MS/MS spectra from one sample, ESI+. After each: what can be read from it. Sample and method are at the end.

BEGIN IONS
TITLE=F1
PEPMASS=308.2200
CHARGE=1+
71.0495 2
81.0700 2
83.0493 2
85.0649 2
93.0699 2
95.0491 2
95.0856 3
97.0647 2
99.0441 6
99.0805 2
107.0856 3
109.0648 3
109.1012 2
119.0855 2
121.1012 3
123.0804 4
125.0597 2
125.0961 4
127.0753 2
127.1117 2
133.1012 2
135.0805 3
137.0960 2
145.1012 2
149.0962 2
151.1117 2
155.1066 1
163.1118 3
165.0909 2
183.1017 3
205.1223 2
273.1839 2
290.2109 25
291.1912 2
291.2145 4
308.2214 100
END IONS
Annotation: Ion formula C18H30NO3+; adduct and structure open. Eluted at 161 s.
Fragment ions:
- 71.0495: C4H7O+
- 81.0700: C6H9+
- 83.0493: C5H7O+
- 85.0649: C5H9O+
- 93.0699: C7H9+
- 95.0491: C6H7O+
- 95.0856: C7H11+
- 97.0647: C6H9O+
- 99.0441: C5H7O2+
- 99.0805: C6H11O+
- 107.0856: C8H11+
- 109.0648: C7H9O+
- 109.1012: C8H13+
- 119.0855: C9H11+
- 125.0597: C7H9O2+
- 127.0753: C7H11O2+
- 127.1117: C8H15O+
- 133.1012: C10H13+
- 135.0805: C9H11O+
- 137.0960: C9H13O+
- 145.1012: C11H13+
- 149.0962: C10H13O+
- 151.1117: C10H15O+
- 155.1066: C9H15O2+
- 163.1118: C11H15O+
- 165.0909: C10H13O2+
- 183.1017: C10H15O3+
- 205.1223: C13H17O2+
- 273.1839: C18H25O2+ (loss of H2O + NH3)
- 290.2109: C18H28NO2+ (loss of H2O)
- 308.2214: precursor

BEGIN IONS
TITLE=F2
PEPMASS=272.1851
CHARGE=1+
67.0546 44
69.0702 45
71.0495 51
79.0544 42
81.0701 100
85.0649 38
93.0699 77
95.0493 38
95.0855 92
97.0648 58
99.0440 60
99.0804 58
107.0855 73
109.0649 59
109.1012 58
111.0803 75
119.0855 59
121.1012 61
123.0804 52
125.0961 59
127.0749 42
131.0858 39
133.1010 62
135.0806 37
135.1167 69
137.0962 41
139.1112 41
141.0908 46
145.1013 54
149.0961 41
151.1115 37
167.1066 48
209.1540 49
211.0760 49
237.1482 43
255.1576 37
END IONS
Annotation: Ion formula C14H26NO4+; adduct and structure open. Eluted at 164 s.
Fragment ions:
- 67.0546: C5H7+
- 69.0702: C5H9+
- 71.0495: C4H7O+
- 79.0544: C6H7+
- 81.0701: C6H9+
- 85.0649: C5H9O+
- 93.0699: C7H9+
- 95.0493: C6H7O+
- 95.0855: C7H11+
- 97.0648: C6H9O+
- 99.0440: C5H7O2+
- 99.0804: C6H11O+
- 107.0855: C8H11+
- 109.0649: C7H9O+
- 109.1012: C8H13+
- 111.0803: C7H11O+
- 119.0855: C9H11+
- 127.0749: C7H11O2+
- 131.0858: C10H11+
- 133.1010: C10H13+
- 135.0806: C9H11O+
- 135.1167: C10H15+
- 137.0962: C9H13O+
- 139.1112: C9H15O+
- 141.0908: C8H13O2+
- 145.1013: C11H13+
- 149.0961: C10H13O+
- 151.1115: C10H15O+
- 167.1066: C10H15O2+
- 209.1540: C13H21O2+ (loss of CH5NO2)
- 237.1482: C14H21O3+ (loss of H2O + NH3)

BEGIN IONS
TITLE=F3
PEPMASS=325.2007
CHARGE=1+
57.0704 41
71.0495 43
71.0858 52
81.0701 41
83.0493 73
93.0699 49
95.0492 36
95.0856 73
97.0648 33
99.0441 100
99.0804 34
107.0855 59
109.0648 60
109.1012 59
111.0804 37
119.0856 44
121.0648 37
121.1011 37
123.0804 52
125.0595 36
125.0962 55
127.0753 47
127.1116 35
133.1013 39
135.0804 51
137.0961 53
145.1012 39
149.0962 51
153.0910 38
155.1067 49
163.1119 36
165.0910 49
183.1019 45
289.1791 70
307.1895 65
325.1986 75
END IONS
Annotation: Unknown. Eluted at 167 s.

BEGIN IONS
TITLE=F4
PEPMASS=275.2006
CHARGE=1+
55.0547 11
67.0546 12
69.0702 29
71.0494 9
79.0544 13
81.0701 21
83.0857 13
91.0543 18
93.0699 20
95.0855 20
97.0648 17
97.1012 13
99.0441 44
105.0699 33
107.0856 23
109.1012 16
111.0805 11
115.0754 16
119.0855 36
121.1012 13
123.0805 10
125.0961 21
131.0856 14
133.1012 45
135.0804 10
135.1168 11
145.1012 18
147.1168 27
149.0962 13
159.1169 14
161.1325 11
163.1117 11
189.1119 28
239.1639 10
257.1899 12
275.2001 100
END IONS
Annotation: Ion formula C18H27O2+; adduct and structure open. Class: Fatty Acyls. Eluted at 170 s.
Fragment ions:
- 55.0547: C4H7+
- 67.0546: C5H7+
- 69.0702: C5H9+
- 71.0494: C4H7O+
- 79.0544: C6H7+
- 81.0701: C6H9+
- 83.0857: C6H11+
- 91.0543: C7H7+
- 93.0699: C7H9+
- 95.0855: C7H11+
- 97.0648: C6H9O+
- 97.1012: C7H13+
- 99.0441: C5H7O2+
- 105.0699: C8H9+
- 107.0856: C8H11+
- 109.1012: C8H13+
- 111.0805: C7H11O+
- 115.0754: C6H11O2+
- 119.0855: C9H11+
- 131.0856: C10H11+
- 133.1012: C10H13+
- 135.0804: C9H11O+
- 135.1168: C10H15+
- 145.1012: C11H13+
- 147.1168: C11H15+
- 149.0962: C10H13O+
- 159.1169: C12H15+
- 161.1325: C12H17+
- 163.1117: C11H15O+
- 257.1899: C18H25O+ (loss of H2O)
- 275.2001: precursor

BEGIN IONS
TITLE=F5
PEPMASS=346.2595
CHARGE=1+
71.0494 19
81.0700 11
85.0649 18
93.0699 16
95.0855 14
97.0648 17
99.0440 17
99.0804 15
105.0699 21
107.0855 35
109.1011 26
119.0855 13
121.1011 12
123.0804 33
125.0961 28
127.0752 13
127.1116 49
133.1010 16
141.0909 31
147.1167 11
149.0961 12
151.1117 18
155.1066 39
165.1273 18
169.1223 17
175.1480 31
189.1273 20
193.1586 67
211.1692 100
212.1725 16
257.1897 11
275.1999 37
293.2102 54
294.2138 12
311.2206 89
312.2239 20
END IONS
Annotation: C18H36NO5+; most likely C18H32O5 as [M+NH4]+. No structure assigned. Eluted at 163 s.
Fragment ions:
- 71.0494: C4H7O+
- 81.0700: C6H9+
- 85.0649: C5H9O+
- 93.0699: C7H9+
- 95.0855: C7H11+
- 97.0648: C6H9O+
- 99.0440: C5H7O2+
- 99.0804: C6H11O+
- 105.0699: C8H9+
- 107.0855: C8H11+
- 109.1011: C8H13+
- 119.0855: C9H11+
- 127.0752: C7H11O2+
- 127.1116: C8H15O+
- 133.1010: C10H13+
- 141.0909: C8H13O2+
- 147.1167: C11H15+
- 149.0961: C10H13O+
- 151.1117: C10H15O+
- 155.1066: C9H15O2+
- 165.1273: C11H17O+
- 169.1223: C10H17O2+
- 175.1480: C13H19+
- 189.1273: C13H17O+
- 211.1692: C13H23O2+
- 257.1897: C18H25O+ (loss of H11NO4)
- 275.1999: C18H27O2+ (loss of H9NO3)
- 293.2102: C18H29O3+ (loss of 2 H2O + NH3)
- 311.2206: C18H31O4+ (loss of H2O + NH3)

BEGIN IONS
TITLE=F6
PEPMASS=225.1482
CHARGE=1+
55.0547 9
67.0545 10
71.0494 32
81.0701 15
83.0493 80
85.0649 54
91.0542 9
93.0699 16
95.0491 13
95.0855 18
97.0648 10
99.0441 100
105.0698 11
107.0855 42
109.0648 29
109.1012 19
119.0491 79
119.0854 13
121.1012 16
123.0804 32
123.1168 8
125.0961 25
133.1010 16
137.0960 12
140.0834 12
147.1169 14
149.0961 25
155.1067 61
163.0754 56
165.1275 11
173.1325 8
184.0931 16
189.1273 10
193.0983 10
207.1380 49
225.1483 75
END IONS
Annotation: Ion formula C13H21O3+; adduct and structure open. Eluted at 166 s.
Fragment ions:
- 55.0547: C4H7+
- 67.0545: C5H7+
- 71.0494: C4H7O+
- 81.0701: C6H9+
- 83.0493: C5H7O+
- 85.0649: C5H9O+
- 91.0542: C7H7+
- 93.0699: C7H9+
- 95.0491: C6H7O+
- 95.0855: C7H11+
- 97.0648: C6H9O+
- 99.0441: C5H7O2+
- 105.0698: C8H9+
- 107.0855: C8H11+
- 109.0648: C7H9O+
- 109.1012: C8H13+
- 119.0491: C8H7O+
- 119.0854: C9H11+
- 123.1168: C9H15+
- 133.1010: C10H13+ (loss of C3H8O3)
- 137.0960: C9H13O+ (loss of C4H8O2)
- 147.1169: C11H15+ (loss of C2H6O3)
- 149.0961: C10H13O+ (loss of C3H8O2)
- 155.1067: C9H15O2+ (loss of C4H6O)
- 163.0754: C10H11O2+ (loss of C3H10O)
- 165.1275: C11H17O+ (loss of C2H4O2)
- 189.1273: C13H17O+ (loss of 2 H2O)
- 207.1380: C13H19O2+ (loss of H2O)
- 225.1483: precursor

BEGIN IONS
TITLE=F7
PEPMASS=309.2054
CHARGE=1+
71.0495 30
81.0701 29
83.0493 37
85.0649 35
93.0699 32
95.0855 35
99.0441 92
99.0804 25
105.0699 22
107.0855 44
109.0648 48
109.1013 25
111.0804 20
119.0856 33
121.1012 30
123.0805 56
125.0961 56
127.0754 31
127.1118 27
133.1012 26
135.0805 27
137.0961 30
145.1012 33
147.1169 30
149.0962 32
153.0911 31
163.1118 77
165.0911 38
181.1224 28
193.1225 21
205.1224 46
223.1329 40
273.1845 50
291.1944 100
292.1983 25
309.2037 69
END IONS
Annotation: Unknown. Eluted at 172 s.

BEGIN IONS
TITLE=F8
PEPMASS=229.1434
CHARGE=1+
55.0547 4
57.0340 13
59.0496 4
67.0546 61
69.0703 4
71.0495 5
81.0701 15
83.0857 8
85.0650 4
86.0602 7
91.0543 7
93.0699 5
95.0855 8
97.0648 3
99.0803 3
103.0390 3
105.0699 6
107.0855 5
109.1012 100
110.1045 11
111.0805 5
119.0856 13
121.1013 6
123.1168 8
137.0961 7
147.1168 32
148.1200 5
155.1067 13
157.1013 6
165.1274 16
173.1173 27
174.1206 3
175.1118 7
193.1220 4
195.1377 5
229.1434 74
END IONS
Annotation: Ion formula C12H21O4+; adduct and structure open. Eluted at 168 s.
Fragment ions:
- 55.0547: C4H7+
- 57.0340: C3H5O+
- 59.0496: C3H7O+
- 67.0546: C5H7+
- 71.0495: C4H7O+
- 81.0701: C6H9+
- 83.0857: C6H11+
- 85.0650: C5H9O+
- 91.0543: C7H7+
- 93.0699: C7H9+
- 95.0855: C7H11+
- 105.0699: C8H9+
- 107.0855: C8H11+
- 109.1012: C8H13+
- 111.0805: C7H11O+
- 119.0856: C9H11+
- 123.1168: C9H15+
- 137.0961: C9H13O+ (loss of C3H8O3)
- 147.1168: C11H15+ (loss of CH6O4)
- 155.1067: C9H15O2+ (loss of C3H6O2)
- 157.1013: C12H13+ (loss of H8O4)
- 165.1274: C11H17O+ (loss of CH2O2 + H2O)
- 173.1173: C9H17O3+ (loss of C3H4O)
- 175.1118: C12H15O+ (loss of 3 H2O)
- 193.1220: C12H17O2+ (loss of 2 H2O)
- 229.1434: precursor

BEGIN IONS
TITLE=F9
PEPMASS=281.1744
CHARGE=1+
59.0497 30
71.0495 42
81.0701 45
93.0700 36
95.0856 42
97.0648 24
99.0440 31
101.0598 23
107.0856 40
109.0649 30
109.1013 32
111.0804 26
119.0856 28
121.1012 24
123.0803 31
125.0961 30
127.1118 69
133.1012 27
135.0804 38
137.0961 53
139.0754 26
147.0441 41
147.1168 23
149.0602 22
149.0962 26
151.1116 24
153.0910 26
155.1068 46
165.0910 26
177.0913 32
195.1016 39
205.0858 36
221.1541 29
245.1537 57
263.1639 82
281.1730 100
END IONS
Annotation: No confident match or formula. Eluted at 171 s.

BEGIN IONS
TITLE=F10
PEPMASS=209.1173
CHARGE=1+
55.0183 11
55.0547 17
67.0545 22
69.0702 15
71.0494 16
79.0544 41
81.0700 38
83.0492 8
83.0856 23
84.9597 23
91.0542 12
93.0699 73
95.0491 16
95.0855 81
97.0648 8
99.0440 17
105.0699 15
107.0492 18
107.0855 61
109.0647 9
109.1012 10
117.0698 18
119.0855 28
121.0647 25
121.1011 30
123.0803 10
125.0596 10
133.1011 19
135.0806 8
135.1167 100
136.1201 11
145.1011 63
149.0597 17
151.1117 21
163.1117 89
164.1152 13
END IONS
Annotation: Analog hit: Dihydroactinidiolide | CC1(C)CCCC2(C)OC(=O)C=C12 | [M+H]+ | delta +27.9949 | +CO. So [M+H]+ of C12H16O3. The link is tentative. Eluted at 162 s.
Fragment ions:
- 55.0183: C3H3O+
- 55.0547: C4H7+
- 67.0545: C5H7+
- 69.0702: C5H9+
- 71.0494: C4H7O+
- 79.0544: C6H7+
- 81.0700: C6H9+
- 83.0492: C5H7O+
- 91.0542: C7H7+
- 93.0699: C7H9+
- 95.0491: C6H7O+
- 95.0855: C7H11+
- 97.0648: C6H9O+
- 105.0699: C8H9+
- 107.0492: C7H7O+
- 107.0855: C8H11+
- 109.0647: C7H9O+
- 109.1012: C8H13+
- 117.0698: C9H9+ (loss of C3H8O3)
- 119.0855: C9H11+ (loss of C3H6O3)
- 121.0647: C8H9O+ (loss of C4H8O2)
- 125.0596: C7H9O2+ (loss of C5H8O)
- 135.0806: C9H11O+ (loss of C3H6O2)
- 135.1167: C10H15+ (loss of C2H2O3)
- 145.1011: C11H13+ (loss of CH2O2 + H2O)
- 149.0597: C9H9O2+ (loss of C3H8O)
- 163.1117: C11H15O+ (loss of CH2O2)

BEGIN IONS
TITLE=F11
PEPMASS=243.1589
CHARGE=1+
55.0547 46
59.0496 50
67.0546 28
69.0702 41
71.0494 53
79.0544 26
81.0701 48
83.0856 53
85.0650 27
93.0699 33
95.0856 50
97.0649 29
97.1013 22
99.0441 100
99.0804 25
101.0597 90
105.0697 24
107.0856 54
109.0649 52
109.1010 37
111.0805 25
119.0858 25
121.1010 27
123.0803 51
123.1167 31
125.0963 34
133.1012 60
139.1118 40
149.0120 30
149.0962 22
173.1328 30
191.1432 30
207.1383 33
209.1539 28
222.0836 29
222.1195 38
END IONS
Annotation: Ion formula C13H23O4+; adduct and structure open. Eluted at 167 s.
Fragment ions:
- 55.0547: C4H7+
- 59.0496: C3H7O+
- 67.0546: C5H7+
- 69.0702: C5H9+
- 71.0494: C4H7O+
- 79.0544: C6H7+
- 81.0701: C6H9+
- 83.0856: C6H11+
- 85.0650: C5H9O+
- 93.0699: C7H9+
- 95.0856: C7H11+
- 97.0649: C6H9O+
- 97.1013: C7H13+
- 99.0441: C5H7O2+
- 99.0804: C6H11O+
- 101.0597: C5H9O2+
- 105.0697: C8H9+
- 107.0856: C8H11+
- 109.0649: C7H9O+
- 109.1010: C8H13+
- 111.0805: C7H11O+
- 119.0858: C9H11+
- 123.1167: C9H15+
- 133.1012: C10H13+
- 139.1118: C9H15O+
- 149.0962: C10H13O+ (loss of C3H10O3)
- 207.1383: C13H19O2+ (loss of 2 H2O)

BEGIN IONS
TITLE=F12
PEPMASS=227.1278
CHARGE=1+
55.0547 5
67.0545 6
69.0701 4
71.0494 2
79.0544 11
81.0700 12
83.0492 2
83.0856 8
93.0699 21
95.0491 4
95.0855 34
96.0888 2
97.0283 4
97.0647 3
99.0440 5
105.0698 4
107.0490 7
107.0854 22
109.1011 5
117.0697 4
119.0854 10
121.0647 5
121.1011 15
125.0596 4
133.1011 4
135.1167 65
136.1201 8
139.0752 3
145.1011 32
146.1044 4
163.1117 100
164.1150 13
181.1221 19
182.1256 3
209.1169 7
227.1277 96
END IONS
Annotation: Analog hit: Dodecanedioic acid | O=C(O)CCCCCCCCCCC(=O)O | [M+H]+ | delta -4.0313 | -H4. Formula C12H18O4, [M+H]+. The link is tentative. Eluted at 162 s.
Fragment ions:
- 55.0547: C4H7+
- 67.0545: C5H7+
- 69.0701: C5H9+
- 71.0494: C4H7O+
- 79.0544: C6H7+
- 81.0700: C6H9+
- 83.0492: C5H7O+
- 83.0856: C6H11+
- 93.0699: C7H9+
- 95.0491: C6H7O+
- 95.0855: C7H11+
- 97.0283: C5H5O2+
- 97.0647: C6H9O+
- 105.0698: C8H9+
- 107.0490: C7H7O+
- 107.0854: C8H11+
- 109.1011: C8H13+
- 117.0697: C9H9+
- 119.0854: C9H11+
- 121.0647: C8H9O+
- 125.0596: C7H9O2+
- 133.1011: C10H13+ (loss of C2H6O4)
- 135.1167: C10H15+ (loss of C2H4O4)
- 145.1011: C11H13+ (loss of CH6O4)
- 163.1117: C11H15O+ (loss of CH2O2 + H2O)
- 181.1221: C11H17O2+ (loss of CH2O2)
- 209.1169: C12H17O3+ (loss of H2O)
- 227.1277: precursor

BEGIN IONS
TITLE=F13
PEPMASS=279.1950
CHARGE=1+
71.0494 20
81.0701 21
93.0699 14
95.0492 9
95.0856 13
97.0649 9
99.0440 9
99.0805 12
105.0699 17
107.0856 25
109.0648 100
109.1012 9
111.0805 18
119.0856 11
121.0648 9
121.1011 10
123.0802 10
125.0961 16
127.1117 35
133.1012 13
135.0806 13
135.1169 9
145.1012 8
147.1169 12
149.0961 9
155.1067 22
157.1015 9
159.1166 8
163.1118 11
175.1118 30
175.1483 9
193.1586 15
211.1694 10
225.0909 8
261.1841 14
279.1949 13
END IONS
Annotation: Ion formula C17H27O3+; adduct and structure open. Eluted at 160 s.
Fragment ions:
- 71.0494: C4H7O+
- 81.0701: C6H9+
- 93.0699: C7H9+
- 95.0492: C6H7O+
- 95.0856: C7H11+
- 97.0649: C6H9O+
- 99.0440: C5H7O2+
- 99.0805: C6H11O+
- 105.0699: C8H9+
- 107.0856: C8H11+
- 109.0648: C7H9O+
- 109.1012: C8H13+
- 111.0805: C7H11O+
- 119.0856: C9H11+
- 121.0648: C8H9O+
- 127.1117: C8H15O+
- 133.1012: C10H13+
- 135.0806: C9H11O+
- 135.1169: C10H15+
- 145.1012: C11H13+
- 147.1169: C11H15+
- 149.0961: C10H13O+
- 155.1067: C9H15O2+
- 159.1166: C12H15+
- 163.1118: C11H15O+
- 175.1118: C12H15O+
- 175.1483: C13H19+
- 193.1586: C13H21O+ (loss of C4H6O2)
- 211.1694: C13H23O2+ (loss of C4H4O)
- 261.1841: C17H25O2+ (loss of H2O)
- 279.1949: precursor

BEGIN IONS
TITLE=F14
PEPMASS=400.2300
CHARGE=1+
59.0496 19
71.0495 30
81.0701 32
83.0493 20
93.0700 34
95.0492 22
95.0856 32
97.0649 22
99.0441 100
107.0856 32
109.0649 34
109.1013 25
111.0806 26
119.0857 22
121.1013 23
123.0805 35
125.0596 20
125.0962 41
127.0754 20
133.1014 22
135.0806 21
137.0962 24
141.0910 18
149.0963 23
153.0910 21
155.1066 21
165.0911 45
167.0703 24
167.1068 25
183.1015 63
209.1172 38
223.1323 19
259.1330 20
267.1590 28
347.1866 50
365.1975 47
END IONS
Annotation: C20H34NO7+; most likely C20H30O7 as [M+NH4]+. No structure assigned. Eluted at 169 s.
Fragment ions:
- 59.0496: C3H7O+
- 71.0495: C4H7O+
- 81.0701: C6H9+
- 83.0493: C5H7O+
- 93.0700: C7H9+
- 95.0492: C6H7O+
- 95.0856: C7H11+
- 97.0649: C6H9O+
- 99.0441: C5H7O2+
- 107.0856: C8H11+
- 109.0649: C7H9O+
- 109.1013: C8H13+
- 111.0806: C7H11O+
- 119.0857: C9H11+
- 125.0596: C7H9O2+
- 127.0754: C7H11O2+
- 133.1014: C10H13+
- 135.0806: C9H11O+
- 137.0962: C9H13O+
- 141.0910: C8H13O2+
- 149.0963: C10H13O+
- 153.0910: C9H13O2+
- 155.1066: C9H15O2+
- 165.0911: C10H13O2+
- 167.0703: C9H11O3+
- 167.1068: C10H15O2+
- 183.1015: C10H15O3+
- 209.1172: C12H17O3+
- 223.1323: C13H19O3+
- 267.1590: C15H23O4+
- 347.1866: C20H27O5+ (loss of 2 H2O + NH3)
- 365.1975: C20H29O6+ (loss of H2O + NH3)

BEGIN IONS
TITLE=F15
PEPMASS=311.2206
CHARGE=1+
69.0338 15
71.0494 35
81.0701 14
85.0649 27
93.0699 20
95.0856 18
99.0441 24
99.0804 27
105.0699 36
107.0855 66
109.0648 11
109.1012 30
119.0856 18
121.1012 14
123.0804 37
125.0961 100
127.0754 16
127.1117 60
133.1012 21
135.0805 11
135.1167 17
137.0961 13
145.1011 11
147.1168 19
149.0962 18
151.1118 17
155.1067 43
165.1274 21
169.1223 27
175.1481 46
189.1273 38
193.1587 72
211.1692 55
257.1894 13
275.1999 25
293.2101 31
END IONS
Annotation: Ion formula C18H31O4+; adduct and structure open. Eluted at 167 s.
Fragment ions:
- 69.0338: C4H5O+
- 71.0494: C4H7O+
- 81.0701: C6H9+
- 85.0649: C5H9O+
- 93.0699: C7H9+
- 95.0856: C7H11+
- 99.0441: C5H7O2+
- 99.0804: C6H11O+
- 105.0699: C8H9+
- 107.0855: C8H11+
- 109.0648: C7H9O+
- 109.1012: C8H13+
- 119.0856: C9H11+
- 127.0754: C7H11O2+
- 127.1117: C8H15O+
- 133.1012: C10H13+
- 135.0805: C9H11O+
- 135.1167: C10H15+
- 137.0961: C9H13O+
- 145.1011: C11H13+
- 147.1168: C11H15+
- 149.0962: C10H13O+
- 151.1118: C10H15O+
- 155.1067: C9H15O2+
- 165.1274: C11H17O+
- 169.1223: C10H17O2+
- 175.1481: C13H19+
- 193.1587: C13H21O+
- 211.1692: C13H23O2+
- 257.1894: C18H25O+ (loss of 3 H2O)
- 275.1999: C18H27O2+ (loss of 2 H2O)
- 293.2101: C18H29O3+ (loss of H2O)

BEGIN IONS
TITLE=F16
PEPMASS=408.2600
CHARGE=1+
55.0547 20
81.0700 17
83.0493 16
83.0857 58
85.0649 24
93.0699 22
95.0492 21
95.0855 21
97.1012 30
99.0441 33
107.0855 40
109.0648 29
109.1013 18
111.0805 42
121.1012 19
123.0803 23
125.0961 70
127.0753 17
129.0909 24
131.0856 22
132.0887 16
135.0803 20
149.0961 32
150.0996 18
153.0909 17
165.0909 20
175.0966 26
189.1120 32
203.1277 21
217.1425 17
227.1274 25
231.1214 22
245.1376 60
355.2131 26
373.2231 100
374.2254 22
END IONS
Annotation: C19H38NO8+; most likely C19H34O8 as [M+NH4]+. No structure assigned. Eluted at 170 s.
Fragment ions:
- 55.0547: C4H7+
- 81.0700: C6H9+
- 83.0493: C5H7O+
- 83.0857: C6H11+
- 85.0649: C5H9O+
- 93.0699: C7H9+
- 95.0492: C6H7O+
- 95.0855: C7H11+
- 97.1012: C7H13+
- 99.0441: C5H7O2+
- 107.0855: C8H11+
- 109.0648: C7H9O+
- 109.1013: C8H13+
- 111.0805: C7H11O+
- 127.0753: C7H11O2+
- 129.0909: C7H13O2+
- 131.0856: C10H11+
- 135.0803: C9H11O+
- 149.0961: C10H13O+
- 153.0909: C9H13O2+
- 165.0909: C10H13O2+
- 175.0966: C8H15O4+
- 189.1120: C9H17O4+
- 203.1277: C10H19O4+
- 217.1425: C11H21O4+
- 245.1376: C12H21O5+
- 355.2131: C19H31O6+ (loss of 2 H2O + NH3)
- 373.2231: C19H33O7+ (loss of H2O + NH3)

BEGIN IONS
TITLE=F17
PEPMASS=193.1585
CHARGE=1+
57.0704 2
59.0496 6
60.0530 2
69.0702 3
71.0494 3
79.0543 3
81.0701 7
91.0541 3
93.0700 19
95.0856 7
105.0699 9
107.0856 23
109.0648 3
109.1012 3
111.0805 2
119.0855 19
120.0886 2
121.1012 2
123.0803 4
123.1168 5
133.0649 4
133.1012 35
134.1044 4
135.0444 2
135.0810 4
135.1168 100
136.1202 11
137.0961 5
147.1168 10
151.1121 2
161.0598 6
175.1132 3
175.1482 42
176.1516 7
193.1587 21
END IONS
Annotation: Ion formula C13H21O+; adduct and structure open. Eluted at 171 s.
Fragment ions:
- 59.0496: C3H7O+
- 81.0701: C6H9+
- 93.0700: C7H9+
- 95.0856: C7H11+ (loss of C6H10O)
- 105.0699: C8H9+ (loss of C5H12O)
- 107.0856: C8H11+ (loss of C5H10O)
- 119.0855: C9H11+ (loss of C4H10O)
- 123.1168: C9H15+ (loss of C4H6O)
- 133.1012: C10H13+ (loss of C3H8O)
- 135.1168: C10H15+ (loss of C3H6O)
- 137.0961: C9H13O+ (loss of C4H8)
- 147.1168: C11H15+ (loss of C2H6O)
- 175.1482: C13H19+ (loss of H2O)
- 193.1587: precursor

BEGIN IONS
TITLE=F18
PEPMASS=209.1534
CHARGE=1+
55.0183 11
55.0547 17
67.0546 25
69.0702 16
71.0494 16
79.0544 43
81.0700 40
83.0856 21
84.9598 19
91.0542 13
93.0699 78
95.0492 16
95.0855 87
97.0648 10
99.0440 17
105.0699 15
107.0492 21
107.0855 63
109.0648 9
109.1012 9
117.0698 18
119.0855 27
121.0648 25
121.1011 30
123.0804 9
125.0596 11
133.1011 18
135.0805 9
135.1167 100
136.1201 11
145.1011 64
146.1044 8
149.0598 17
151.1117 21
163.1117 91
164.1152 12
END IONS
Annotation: Ion formula C13H21O2+; adduct and structure open. Eluted at 162 s.
Fragment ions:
- 55.0183: C3H3O+
- 55.0547: C4H7+
- 67.0546: C5H7+
- 69.0702: C5H9+
- 71.0494: C4H7O+
- 79.0544: C6H7+
- 81.0700: C6H9+
- 83.0856: C6H11+
- 91.0542: C7H7+
- 93.0699: C7H9+
- 95.0492: C6H7O+
- 95.0855: C7H11+
- 97.0648: C6H9O+
- 99.0440: C5H7O2+
- 105.0699: C8H9+
- 107.0492: C7H7O+
- 107.0855: C8H11+
- 109.0648: C7H9O+
- 109.1012: C8H13+
- 119.0855: C9H11+ (loss of C4H10O2)
- 121.0648: C8H9O+ (loss of C5H12O)
- 125.0596: C7H9O2+ (loss of C6H12)
- 133.1011: C10H13+ (loss of C3H8O2)
- 135.0805: C9H11O+ (loss of C4H10O)
- 135.1167: C10H15+ (loss of C3H6O2)
- 145.1011: C11H13+ (loss of C2H8O2)
- 151.1117: C10H15O+ (loss of C3H6O)
- 163.1117: C11H15O+ (loss of C2H6O)

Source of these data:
Source: Homo sapiens
Instrument: Q Exactive
Method: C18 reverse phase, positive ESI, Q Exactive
Extract: ethanol-water (9:1)
Time: day 3
Material: arm skin swab
